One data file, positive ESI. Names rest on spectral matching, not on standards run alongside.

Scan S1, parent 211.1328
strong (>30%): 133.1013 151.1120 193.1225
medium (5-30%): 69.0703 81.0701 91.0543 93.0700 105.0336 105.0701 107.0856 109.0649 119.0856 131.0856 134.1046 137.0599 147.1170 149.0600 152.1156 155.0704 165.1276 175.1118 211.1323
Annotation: Jasmonic acid, C12H18O3, [M+H]+, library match (level 2). SMILES CCC=CCC1C(=O)CCC1CC(=O)O. tR 2.3 min.
Annotated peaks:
  69.0703: C5H9+ (piece *CC=CCC)
  81.0701: C6H9+
  91.0543: C7H7+
  93.0700: C7H9+
  105.0701: C8H9+
  107.0856: C8H11+
  109.0649: C7H9O+
  119.0856: C9H11+
  131.0856: C10H11+
  133.1013: C10H13+
  137.0599: C8H9O2+
  147.1170: C11H15+
  151.1120: C10H15O+ (piece *C1CCC(=O)C1CC=CCC)
  155.0704: C8H11O3+ (piece *CC1C(=O)CCC1CC(=O)O)
  165.1276: C11H17O+
  175.1118: C12H15O+
  193.1225: C12H17O2+
  211.1323: precursor

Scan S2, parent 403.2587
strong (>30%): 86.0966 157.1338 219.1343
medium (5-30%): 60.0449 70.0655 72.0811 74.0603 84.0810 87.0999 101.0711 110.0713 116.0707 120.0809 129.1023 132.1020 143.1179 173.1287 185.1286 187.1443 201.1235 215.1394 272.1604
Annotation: Likely formula C18H34N4O6 ([M+H]+, ion C18H35N4O6+). tR 2.3 min.
Annotated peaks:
  60.0449: C2H6NO+
  70.0655: C4H8N+
  72.0811: C4H10N+
  74.0603: C3H8NO+
  84.0810: C5H10N+
  86.0966: C5H12N+
  101.0711: C4H9N2O+
  110.0713: C5H8N3+
  116.0707: C5H10NO2+
  132.1020: C6H14NO2+
  143.1179: C7H15N2O+
  157.1338: C8H17N2O+
  173.1287: C8H17N2O2+
  185.1286: C9H17N2O2+
  187.1443: C9H19N2O2+
  201.1235: C9H17N2O3+
  215.1394: C10H19N2O3+
  219.1343: C9H19N2O4+
  272.1604: C12H22N3O4+

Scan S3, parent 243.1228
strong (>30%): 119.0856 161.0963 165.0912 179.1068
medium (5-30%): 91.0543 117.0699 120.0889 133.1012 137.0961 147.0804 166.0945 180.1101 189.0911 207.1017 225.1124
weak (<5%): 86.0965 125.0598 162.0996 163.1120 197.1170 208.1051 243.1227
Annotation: Composition C12H19O5+; not identified further. tR 2.3 min.
Annotated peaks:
  91.0543: C7H7+
  117.0699: C9H9+
  119.0856: C9H11+
  125.0598: C7H9O2+
  133.1012: C10H13+
  137.0961: C9H13O+
  147.0804: C10H11O+
  161.0963: C11H13O+
  165.0912: C10H13O2+
  179.1068: C11H15O2+
  189.0911: C12H13O2+
  207.1017: C12H15O3+
  225.1124: C12H17O4+
  243.1227: precursor

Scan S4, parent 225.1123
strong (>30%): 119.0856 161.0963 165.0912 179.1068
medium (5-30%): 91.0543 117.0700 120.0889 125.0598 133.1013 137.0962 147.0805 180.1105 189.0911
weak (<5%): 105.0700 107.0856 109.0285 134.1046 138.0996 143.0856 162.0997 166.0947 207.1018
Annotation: Composition C12H17O4+; not identified further. tR 2.3 min.
Annotated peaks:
  91.0543: C7H7+
  117.0700: C9H9+
  119.0856: C9H11+
  125.0598: C7H9O2+
  133.1013: C10H13+
  137.0962: C9H13O+
  147.0805: C10H11O+
  161.0963: C11H13O+
  165.0912: C10H13O2+
  179.1068: C11H15O2+
  189.0911: C12H13O2+
  207.1018: C12H15O3+

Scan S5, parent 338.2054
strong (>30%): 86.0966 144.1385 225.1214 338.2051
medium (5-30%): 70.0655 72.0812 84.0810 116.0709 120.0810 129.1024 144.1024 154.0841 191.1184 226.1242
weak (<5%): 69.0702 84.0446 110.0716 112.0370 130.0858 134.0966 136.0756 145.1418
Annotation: Likely formula C15H29N3O4 ([M+Na]+, ion C15H29N3NaO4+). tR 2.3 min.
Annotated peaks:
  69.0702: C5H9+
  70.0655: C4H8N+
  72.0812: C4H10N+
  84.0446: C4H6NO+
  84.0810: C5H10N+
  86.0966: C5H12N+
  110.0716: C5H8N3+
  112.0370: C3H7NNaO2+
  116.0709: C5H10NO2+
  134.0966: C9H12N+
  136.0756: C8H10NO+
  144.1024: C7H14NO2+
  144.1385: C8H18NO+
  154.0841: C6H13NNaO2+
  225.1214: C9H18N2NaO3+
  338.2051: precursor

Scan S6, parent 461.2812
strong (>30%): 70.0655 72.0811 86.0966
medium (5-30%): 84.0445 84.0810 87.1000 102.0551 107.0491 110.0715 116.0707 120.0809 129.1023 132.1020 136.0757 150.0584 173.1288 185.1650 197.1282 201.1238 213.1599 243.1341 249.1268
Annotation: Composition C21H41N4O5S+; not identified further. tR 2.4 min.
Annotated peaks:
  70.0655: C4H8N+
  72.0811: C4H10N+
  84.0445: C4H6NO+
  84.0810: C5H10N+
  86.0966: C5H12N+
  102.0551: C4H8NO2+
  107.0491: C7H7O+
  110.0715: C5H8N3+
  116.0707: C5H10NO2+
  132.1020: C6H14NO2+
  136.0757: C8H10NO+
  150.0584: C5H12NO2S+
  173.1288: C8H17N2O2+
  185.1650: C10H21N2O+
  197.1282: C10H17N2O2+
  201.1238: C9H17N2O3+
  213.1599: C11H21N2O2+
  243.1341: C11H19N2O4+

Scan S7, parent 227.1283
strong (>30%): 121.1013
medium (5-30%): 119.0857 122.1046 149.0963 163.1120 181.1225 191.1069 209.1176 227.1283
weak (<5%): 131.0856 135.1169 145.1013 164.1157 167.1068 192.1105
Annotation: Likely formula C12H18O4 ([M+H]+, ion C12H19O4+). tR 2.2 min.
Annotated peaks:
  119.0857: C9H11+
  121.1013: C9H13+
  145.1013: C11H13+
  149.0963: C10H13O+
  163.1120: C11H15O+
  181.1225: C11H17O2+
  191.1069: C12H15O2+
  209.1176: C12H17O3+
  227.1283: precursor
Structure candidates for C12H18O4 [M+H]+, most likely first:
  O=C(O)CC1CCC2C(CC(=O)O)CCC12 0.12
  2-[3-(carboxymethyl)-2-bicyclo[2.2.2]octanyl]acetic acid, O=C(O)CC1C2CCC(CC2)C1CC(=O)O 0.06
  something else 0.82

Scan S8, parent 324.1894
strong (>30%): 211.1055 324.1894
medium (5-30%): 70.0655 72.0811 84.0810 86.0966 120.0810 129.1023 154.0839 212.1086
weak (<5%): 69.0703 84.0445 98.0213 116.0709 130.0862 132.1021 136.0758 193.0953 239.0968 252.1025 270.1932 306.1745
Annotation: Likely formula C14H27N3O4 ([M+Na]+, ion C14H27N3NaO4+). tR 2.2 min.
Annotated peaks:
  70.0655: C4H8N+
  72.0811: C4H10N+
  84.0810: C5H10N+
  86.0966: C5H12N+
  98.0213: C2H5NNaO2+
  116.0709: C5H10NO2+
  154.0839: C6H13NNaO2+
  211.1055: C8H16N2NaO3+
  324.1894: precursor

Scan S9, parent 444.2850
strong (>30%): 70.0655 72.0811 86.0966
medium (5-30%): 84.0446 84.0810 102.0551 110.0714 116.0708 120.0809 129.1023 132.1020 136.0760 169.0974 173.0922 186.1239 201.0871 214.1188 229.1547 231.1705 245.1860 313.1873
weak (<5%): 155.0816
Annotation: Likely formula C20H37N5O6 ([M+H]+, ion C20H38N5O6+). tR 2.3 min.
Annotated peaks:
  70.0655: C4H8N+
  72.0811: C4H10N+
  84.0446: C4H6NO+
  84.0810: C5H10N+
  86.0966: C5H12N+
  102.0551: C4H8NO2+
  110.0714: C5H8N3+
  116.0708: C5H10NO2+
  132.1020: C6H14NO2+
  136.0760: C8H10NO+
  155.0816: C7H11N2O2+
  169.0974: C8H13N2O2+
  173.0922: C7H13N2O3+
  186.1239: C8H16N3O2+
  201.0871: C8H13N2O4+
  214.1188: C9H16N3O3+
  229.1547: C11H21N2O3+
  231.1705: C11H23N2O3+
  245.1860: C12H25N2O3+
  313.1873: C14H25N4O4+

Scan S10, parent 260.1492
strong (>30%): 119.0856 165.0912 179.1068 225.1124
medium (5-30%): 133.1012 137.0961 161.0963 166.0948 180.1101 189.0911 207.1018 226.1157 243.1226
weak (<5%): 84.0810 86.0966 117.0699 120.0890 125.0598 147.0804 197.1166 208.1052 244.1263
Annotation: Likely formula C12H18O5 ([M+NH4]+, ion C12H22NO5+). tR 2.3 min.
Annotated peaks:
  119.0856: C9H11+
  133.1012: C10H13+
  137.0961: C9H13O+
  161.0963: C11H13O+
  165.0912: C10H13O2+
  179.1068: C11H15O2+
  189.0911: C12H13O2+
  207.1018: C12H15O3+
  225.1124: C12H17O4+
  243.1226: C12H19O5+

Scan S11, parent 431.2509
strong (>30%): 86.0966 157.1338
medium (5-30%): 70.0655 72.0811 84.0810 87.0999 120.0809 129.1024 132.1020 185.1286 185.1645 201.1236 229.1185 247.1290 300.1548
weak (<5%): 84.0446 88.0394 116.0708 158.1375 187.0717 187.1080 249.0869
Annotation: Likely formula C19H34N4O7 ([M+H]+, ion C19H35N4O7+). tR 2.4 min.
Annotated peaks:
  70.0655: C4H8N+
  72.0811: C4H10N+
  84.0810: C5H10N+
  86.0966: C5H12N+
  116.0708: C5H10NO2+
  132.1020: C6H14NO2+
  157.1338: C8H17N2O+
  185.1286: C9H17N2O2+
  185.1645: C10H21N2O+
  187.0717: C7H11N2O4+
  201.1236: C9H17N2O3+
  229.1185: C10H17N2O4+
  247.1290: C10H19N2O5+
  300.1548: C13H22N3O5+

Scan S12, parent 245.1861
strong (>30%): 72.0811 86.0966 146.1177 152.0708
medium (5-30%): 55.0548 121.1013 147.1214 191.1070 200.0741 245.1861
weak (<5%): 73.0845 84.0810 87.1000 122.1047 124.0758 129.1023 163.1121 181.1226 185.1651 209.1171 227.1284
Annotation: Likely formula C12H24N2O3 ([M+H]+, ion C12H25N2O3+). tR 2.3 min.
Annotated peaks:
  55.0548: C4H7+
  72.0811: C4H10N+
  86.0966: C5H12N+
  121.1013: C9H13+
  146.1177: C7H16NO2+
  163.1121: C11H15O+
  245.1861: precursor
Structure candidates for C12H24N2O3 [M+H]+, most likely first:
  COC(=O)C(CC(C)C)NC(=O)C(N)C(C)C 0.11
  something else 0.89

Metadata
Sample origin: Mus musculus
Mass spectrometer: QExactive
Preparation in this study: Fecal pellets dried, homogenized, extracted with 50% methanol, resuspended in 50:50 methanol/water. UHPLC Kinetex C18 with water/acetonitrile 0.1% formic acid gradient, Q Exactive, positive mode, data-dependent MS2.
Material: feces
Strain: DBA/2J
Time: 2 weeks
Title: Mouse Paroxetine administration
